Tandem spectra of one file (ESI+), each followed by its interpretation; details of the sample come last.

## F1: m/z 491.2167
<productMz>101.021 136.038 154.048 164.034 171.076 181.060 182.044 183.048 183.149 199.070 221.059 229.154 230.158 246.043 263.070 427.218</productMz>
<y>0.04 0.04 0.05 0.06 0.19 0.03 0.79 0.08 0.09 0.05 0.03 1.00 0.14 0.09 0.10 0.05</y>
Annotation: Ion C20H35N4O8S+, likely [M+H]+ of C20H34N4O8S; structure open. Class: Polypeptides. RT = 1.4 min

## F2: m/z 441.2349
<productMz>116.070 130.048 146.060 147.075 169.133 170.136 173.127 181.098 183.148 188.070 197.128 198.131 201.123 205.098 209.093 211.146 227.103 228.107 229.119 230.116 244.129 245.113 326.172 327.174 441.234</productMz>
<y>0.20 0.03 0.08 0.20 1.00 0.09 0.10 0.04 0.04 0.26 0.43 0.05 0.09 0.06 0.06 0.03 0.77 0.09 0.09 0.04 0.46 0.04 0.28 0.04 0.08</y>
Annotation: Ion C20H33N4O7+, likely [M+H]+ of C20H32N4O7; structure open. RT = 1.1 min.
Candidates for C20H32N4O7 [M+H]+, with the chance of each: CC(C)C(NC(=O)C1CCCN1)C(=O)NC(CCC(=O)O)C(=O)N1CCCC1C(=O)O (in silico) (0.14); not listed (0.86)

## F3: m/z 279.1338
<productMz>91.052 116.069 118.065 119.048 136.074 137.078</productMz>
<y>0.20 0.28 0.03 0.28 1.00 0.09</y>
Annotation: Peaks explained: 136.074 C8H10NO+, 119.048 C8H7O+, 118.065 C8H8N+, 116.069 C5H10NO2+. Level 3: C14H18N2O4 | [M+H]+ | tyrosyl-proline or isomer | c1(CC(N)C(=O)N2CCCC2C(=O)O)ccc(O)cc1. (Carboxylic acids and derivatives). RT = 0.8 min

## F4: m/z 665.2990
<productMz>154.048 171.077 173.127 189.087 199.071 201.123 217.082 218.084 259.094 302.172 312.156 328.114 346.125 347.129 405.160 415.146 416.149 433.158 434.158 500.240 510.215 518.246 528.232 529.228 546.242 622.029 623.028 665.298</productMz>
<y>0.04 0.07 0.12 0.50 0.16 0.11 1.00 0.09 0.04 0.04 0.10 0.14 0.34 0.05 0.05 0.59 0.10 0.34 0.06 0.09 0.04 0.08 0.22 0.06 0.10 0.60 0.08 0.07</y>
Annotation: Main product ions: 500.240 C19H38N3O12+, 434.158 C13H28N3O13+, 302.172 C18H24NO3+, 201.123 C9H17N2O3+, 173.127 C8H17N2O2+, 171.077 C7H11N2O3+. Ion C26H45N6O14+, likely [M+H]+ of C26H44N6O14; structure open. Class: Polypeptides. RT = 1.2 min

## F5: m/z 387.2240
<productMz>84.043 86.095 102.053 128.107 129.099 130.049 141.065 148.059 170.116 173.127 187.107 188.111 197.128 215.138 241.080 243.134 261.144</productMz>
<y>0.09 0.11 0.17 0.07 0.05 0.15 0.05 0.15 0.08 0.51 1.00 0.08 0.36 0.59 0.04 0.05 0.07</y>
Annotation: Ion C17H31N4O6+, likely [M+H]+ of C17H30N4O6; structure open. RT = 0.6 min.
Candidates for C17H30N4O6 [M+H]+, with the chance of each: CCC(C)C(NC(=O)C(N)CO)C(=O)N1CCCC1C(=O)NC(C)C(=O)O (in silico) (0.08); CC(C)CC(NC(=O)C(N)CO)C(=O)N1CCCC1C(=O)NC(C)C(=O)O (in silico) (0.07); CC(NC(=O)C1CCCN1C(=O)C(NC(=O)C(N)C(C)O)C(C)C)C(=O)O (in silico) (0.03); not listed (0.82)

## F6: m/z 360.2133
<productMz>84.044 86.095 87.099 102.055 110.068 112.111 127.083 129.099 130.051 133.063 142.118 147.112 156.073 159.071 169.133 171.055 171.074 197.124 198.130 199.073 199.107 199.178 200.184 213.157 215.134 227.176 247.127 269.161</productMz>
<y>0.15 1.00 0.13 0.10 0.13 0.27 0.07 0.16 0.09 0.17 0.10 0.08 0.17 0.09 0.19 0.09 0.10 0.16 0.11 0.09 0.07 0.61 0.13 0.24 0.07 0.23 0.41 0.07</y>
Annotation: Composition C16H30N3O6+; not identified further. RT = 1.3 min.
Candidates for C16H29N3O6 [M+H]+, with the chance of each: Leu-Leu-Asp, CC(C)CC(N)C(=O)NC(CC(C)C)C(=O)NC(CC(=O)O)C(=O)O (0.14); Ile-Ile-Asp, CCC(C)C(N)C(=O)NC(C(=O)NC(CC(=O)O)C(=O)O)C(C)CC (0.12); Ile-Leu-Asp, CCC(C)C(N)C(=O)NC(CC(C)C)C(=O)NC(CC(=O)O)C(=O)O (0.08); Leu-Ile-Asp, CCC(C)C(NC(=O)C(N)CC(C)C)C(=O)NC(CC(=O)O)C(=O)O (0.07); Leu-Glu-Val, CC(C)CC(N)C(=O)NC(CCC(=O)O)C(=O)NC(C(=O)O)C(C)C (0.06); not listed (0.53)

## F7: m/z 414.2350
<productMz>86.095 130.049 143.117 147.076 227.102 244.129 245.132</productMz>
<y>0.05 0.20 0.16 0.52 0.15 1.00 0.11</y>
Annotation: Fragments: 244.129 C10H18N3O4+, 147.076 C5H11N2O3+, 143.117 C7H15N2O+, 130.049 C5H8NO3+. Ion C18H32N5O6+, likely [M+H]+ of C18H31N5O6; structure open. Class: Polypeptides. RT = 1.2 min.
Candidates for C18H31N5O6 [M+H]+, with the chance of each: CCC(C)C(NC(=O)CN)C(=O)N1CCCC1C(=O)NC(CCC(N)=O)C(=O)O (in silico) (0.11); CC(C)CC(NC(=O)CN)C(=O)N1CCCC1C(=O)NC(CCC(N)=O)C(=O)O (in silico) (0.05); not listed (0.84)

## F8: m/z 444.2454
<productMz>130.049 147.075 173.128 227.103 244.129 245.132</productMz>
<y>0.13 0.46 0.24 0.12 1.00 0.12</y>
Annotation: Ion C19H34N5O7+, likely [M+H]+ of C19H33N5O7; structure open. RT = 0.9 min.
Candidates for C19H33N5O7 [M+H]+, with the chance of each: CCC(C)C(NC(=O)C(N)CO)C(=O)N1CCCC1C(=O)NC(CCC(N)=O)C(=O)O (in silico) (0.13); CC(C)CC(NC(=O)C(N)CO)C(=O)N1CCCC1C(=O)NC(CCC(N)=O)C(=O)O (in silico) (0.06); not listed (0.81)

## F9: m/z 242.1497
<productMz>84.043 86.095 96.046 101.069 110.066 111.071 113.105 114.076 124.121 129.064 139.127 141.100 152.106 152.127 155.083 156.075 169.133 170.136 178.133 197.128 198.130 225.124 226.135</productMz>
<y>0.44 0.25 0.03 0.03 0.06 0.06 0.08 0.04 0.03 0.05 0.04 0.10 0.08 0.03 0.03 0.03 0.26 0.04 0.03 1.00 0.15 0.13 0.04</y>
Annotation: Ion C11H20N3O3+, likely [M+H]+ of C11H19N3O3; structure open. Class: Carboxylic acids and derivatives. RT = 1.3 min.
Candidates for C11H19N3O3 [M+H]+, with the chance of each: CC(C)CC1NC(=O)C(CCC(N)=O)NC1=O (0.51); 3-(5-butan-2-yl-3,6-dioxopiperazin-2-yl)propanamide, CCC(C)C1NC(=O)C(CCC(N)=O)NC1=O (in silico) (0.04); not listed (0.45)

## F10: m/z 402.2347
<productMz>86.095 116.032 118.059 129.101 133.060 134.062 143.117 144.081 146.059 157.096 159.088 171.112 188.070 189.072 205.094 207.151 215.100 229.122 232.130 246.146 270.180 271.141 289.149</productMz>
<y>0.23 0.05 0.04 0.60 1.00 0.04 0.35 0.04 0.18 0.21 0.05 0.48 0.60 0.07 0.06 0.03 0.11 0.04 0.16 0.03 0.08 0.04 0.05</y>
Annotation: Fragment formulas: 188.070 C11H10NO2+, 133.060 C4H9N2O3+, 129.101 C6H13N2O+. Ion C17H32N5O6+, likely [M+H]+ of C17H31N5O6; structure open. Class: Polypeptides. RT = 1.0 min

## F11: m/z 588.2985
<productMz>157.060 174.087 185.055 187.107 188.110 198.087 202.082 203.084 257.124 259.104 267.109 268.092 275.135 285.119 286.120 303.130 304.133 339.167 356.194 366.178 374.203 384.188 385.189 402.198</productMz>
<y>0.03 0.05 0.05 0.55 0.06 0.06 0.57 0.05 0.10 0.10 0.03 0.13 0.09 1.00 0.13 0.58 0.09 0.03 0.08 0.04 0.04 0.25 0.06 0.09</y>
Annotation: Fragments: 275.135 C10H19N4O5+, 257.124 C10H17N4O4+, 187.107 C8H15N2O3+. Ion C24H42N7O10+, likely [M+H]+ of C24H41N7O10; structure open. Class: Carboxylic acids and derivatives. RT = 0.8 min

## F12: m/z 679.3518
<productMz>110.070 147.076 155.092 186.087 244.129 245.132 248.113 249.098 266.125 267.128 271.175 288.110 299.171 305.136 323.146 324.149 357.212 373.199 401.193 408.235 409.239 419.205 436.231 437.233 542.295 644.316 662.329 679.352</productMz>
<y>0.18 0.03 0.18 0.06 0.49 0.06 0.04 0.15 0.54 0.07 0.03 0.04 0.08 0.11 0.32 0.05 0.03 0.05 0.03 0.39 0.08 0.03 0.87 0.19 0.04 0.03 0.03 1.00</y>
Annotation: Main product ions: 266.125 C11H16N5O3+, 186.087 C7H12N3O3+, 155.092 C6H11N4O+, 110.070 C5H8N3+. Ion C29H47N10O9+, likely [M+H]+ of C29H46N10O9; structure open. Class: Polypeptides. RT = 1.0 min.
Candidates for C29H46N10O9 [M+H]+, with the chance of each: CC(C)CC(NC(=O)CNC(=O)C(CCC(N)=O)NC(=O)C(N)Cc1cnc[nH]1)C(=O)N1CCCC1C(=O)NC(CCC(N)=O)C(=O)O (0.46); CCC(C)C(NC(=O)CNC(=O)C(CCC(N)=O)NC(=O)C(N)Cc1cnc[nH]1)C(=O)N1CCCC1C(=O)NC(CCC(N)=O)C(=O)O (in silico) (0.05); not listed (0.49)

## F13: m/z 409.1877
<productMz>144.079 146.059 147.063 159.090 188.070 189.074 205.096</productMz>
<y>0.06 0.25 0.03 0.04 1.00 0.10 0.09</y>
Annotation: Fragment formulas: 205.096 C11H13N2O2+, 188.070 C11H10NO2+, 146.059 C9H8NO+, 144.079 C10H10N+. Composition C22H25N4O4+; not identified further. Class: Indoles and derivatives. RT = 1.1 min.
Candidates for C11H12N2O2 [2M+H]+, with the chance of each: Tryptophan, NC(Cc1c[nH]c2ccccc12)C(=O)O (0.30); not listed (0.70)

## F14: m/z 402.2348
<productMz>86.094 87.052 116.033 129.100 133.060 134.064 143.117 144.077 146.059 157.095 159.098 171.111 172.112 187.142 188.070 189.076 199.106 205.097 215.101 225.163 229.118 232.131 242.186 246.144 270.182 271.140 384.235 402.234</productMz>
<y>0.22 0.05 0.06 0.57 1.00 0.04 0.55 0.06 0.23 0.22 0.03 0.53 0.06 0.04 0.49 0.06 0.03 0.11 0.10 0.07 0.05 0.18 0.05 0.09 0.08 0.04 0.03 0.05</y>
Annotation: Ion C17H32N5O6+, likely [M+H]+ of C17H31N5O6; structure open. Class: Polypeptides. RT = 1.0 min

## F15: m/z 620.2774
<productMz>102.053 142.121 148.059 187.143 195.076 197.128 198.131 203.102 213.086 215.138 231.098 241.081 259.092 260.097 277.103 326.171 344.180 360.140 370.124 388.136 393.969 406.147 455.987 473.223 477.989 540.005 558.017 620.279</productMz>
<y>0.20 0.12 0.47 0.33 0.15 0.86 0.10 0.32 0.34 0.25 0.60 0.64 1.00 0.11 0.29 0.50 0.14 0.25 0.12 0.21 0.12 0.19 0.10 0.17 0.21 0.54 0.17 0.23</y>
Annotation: Peaks explained: 259.092 C10H15N2O6+, 241.081 C10H13N2O5+, 231.098 C9H15N2O5+, 197.128 C10H17N2O2+. Ion C25H42N5O13+, likely [M+H]+ of C25H41N5O13; structure open. Class: Polypeptides. RT = 0.8 min

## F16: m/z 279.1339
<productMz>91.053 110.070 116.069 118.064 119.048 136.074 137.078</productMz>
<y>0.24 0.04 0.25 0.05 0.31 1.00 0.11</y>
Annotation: Formula C14H18N2O4, ion [M+H]+. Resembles tyrosyl-proline (NC(Cc1ccc(O)cc1)C(=O)N1CCCC1C(=O)O) but not peak for peak; possibly an isomer. (Carboxylic acids and derivatives). RT = 0.8 min

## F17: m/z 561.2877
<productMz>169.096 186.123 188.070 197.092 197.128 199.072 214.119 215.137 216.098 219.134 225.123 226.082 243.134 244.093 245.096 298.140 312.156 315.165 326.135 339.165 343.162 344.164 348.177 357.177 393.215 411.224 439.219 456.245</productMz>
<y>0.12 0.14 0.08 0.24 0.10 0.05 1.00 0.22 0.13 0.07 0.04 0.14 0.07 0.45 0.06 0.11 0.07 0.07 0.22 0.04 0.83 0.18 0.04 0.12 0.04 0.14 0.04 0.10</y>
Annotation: Ion C23H41N6O10+, likely [M+H]+ of C23H40N6O10; structure open. Class: Carboxylic acids and derivatives. RT = 1.1 min.
Candidates for C23H40N6O10 [M+H]+, with the chance of each: CCC(C)C(NC(=O)C(CCC(=O)O)NC(=O)C(CC(N)=O)NC(=O)C(N)C(C)C)C(=O)NC(CO)C(=O)O (in silico) (0.15); not listed (0.85)

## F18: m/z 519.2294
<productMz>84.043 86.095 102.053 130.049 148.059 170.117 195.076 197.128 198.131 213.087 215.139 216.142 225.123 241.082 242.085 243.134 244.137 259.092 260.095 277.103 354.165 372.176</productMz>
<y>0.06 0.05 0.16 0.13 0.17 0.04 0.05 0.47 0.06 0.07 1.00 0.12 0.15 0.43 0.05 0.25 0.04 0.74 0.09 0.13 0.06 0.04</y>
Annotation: Ion C21H35N4O11+, likely [M+H]+ of C21H34N4O11; structure open. Class: Polypeptides. RT = 0.8 min.
Candidates for C21H34N4O11 [M+H]+, with the chance of each: CC(C)CC(NC(=O)C(N)CCC(=O)O)C(=O)NC(CCC(=O)O)C(=O)NC(CCC(=O)O)C(=O)O (in silico) (0.15); not listed (0.85)

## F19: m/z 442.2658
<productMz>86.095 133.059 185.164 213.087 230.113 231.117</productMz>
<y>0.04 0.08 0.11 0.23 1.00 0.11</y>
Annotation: Ion C20H36N5O6+, likely [M+H]+ of C20H35N5O6; structure open. RT = 0.8 min.
Candidates for C20H35N5O6 [M+H]+, with the chance of each: CCC(C)C(N)C(=O)NC(C(=O)N1CCCC1C(=O)NC(CC(N)=O)C(=O)O)C(C)C (in silico) (0.10); CC(C)CC(N)C(=O)NC(C(=O)N1CCCC1C(=O)NC(CC(N)=O)C(=O)O)C(C)C (in silico) (0.07); not listed (0.83)

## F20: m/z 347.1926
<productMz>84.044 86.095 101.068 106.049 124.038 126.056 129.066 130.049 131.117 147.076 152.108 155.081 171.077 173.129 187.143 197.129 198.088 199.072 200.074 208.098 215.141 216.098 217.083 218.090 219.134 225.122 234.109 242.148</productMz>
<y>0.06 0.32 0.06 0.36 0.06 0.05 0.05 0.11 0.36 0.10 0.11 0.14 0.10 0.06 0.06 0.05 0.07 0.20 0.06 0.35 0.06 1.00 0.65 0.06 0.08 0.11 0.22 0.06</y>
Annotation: Peaks explained: 216.098 C8H14N3O4+, 131.117 C6H15N2O+, 106.049 C3H8NO3+. Ion C14H27N4O6+, likely [M+H]+ of C14H26N4O6; structure open. Class: Polypeptides. RT = 0.3 min.
Candidates for C14H26N4O6 [M+H]+, with the chance of each: Ile-Gln-Ser, CCC(C)C(N)C(=O)NC(CCC(N)=O)C(=O)NC(CO)C(=O)O (0.09); Leu-Gln-Ser, CC(C)CC(N)C(=O)NC(CCC(N)=O)C(=O)NC(CO)C(=O)O (0.06); not listed (0.85)

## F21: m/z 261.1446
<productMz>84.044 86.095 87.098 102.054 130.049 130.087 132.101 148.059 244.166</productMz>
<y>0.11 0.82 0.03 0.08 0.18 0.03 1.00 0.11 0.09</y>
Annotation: Ion C11H21N2O5+, likely [M+H]+ of C11H20N2O5; structure open. Class: Carboxylic acids and derivatives. RT = 0.4 min.
Candidates for C11H20N2O5 [M+H]+, with the chance of each: gamma-Glutamylleucine, CC(C)CC(NC(=O)CCC(N)C(=O)O)C(=O)O (0.22); gamma-Glu-Ile, CCC(C)C(NC(=O)CCC(N)C(=O)O)C(=O)O (0.09); 2-[[(4S)-4-amino-4-carboxybutanoyl]amino]hexanoic acid, CCCCC(NC(=O)CCC(N)C(=O)O)C(=O)O (0.05); Glu-Leu, CC(C)CC(NC(=O)C(N)CCC(=O)O)C(=O)O (0.04); not listed (0.60)

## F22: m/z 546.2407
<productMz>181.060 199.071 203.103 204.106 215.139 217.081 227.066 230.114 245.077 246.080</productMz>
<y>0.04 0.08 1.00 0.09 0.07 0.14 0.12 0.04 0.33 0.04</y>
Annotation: Composition C22H36N5O11+; not identified further. RT = 0.9 min

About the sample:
Organism or sample type: Staphylococcus aureus
Acquired on: impact
Study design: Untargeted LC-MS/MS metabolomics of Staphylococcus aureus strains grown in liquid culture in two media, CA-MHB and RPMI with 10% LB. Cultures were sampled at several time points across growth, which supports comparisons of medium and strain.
Method: positive polarity, MS2
Strain: D712
Time: 3.75 h
Medium: CA-MHB
Project: U01 Untargeted tandem-MS-based metabolomics of multiple Staphylococcus aureus strains
Accession: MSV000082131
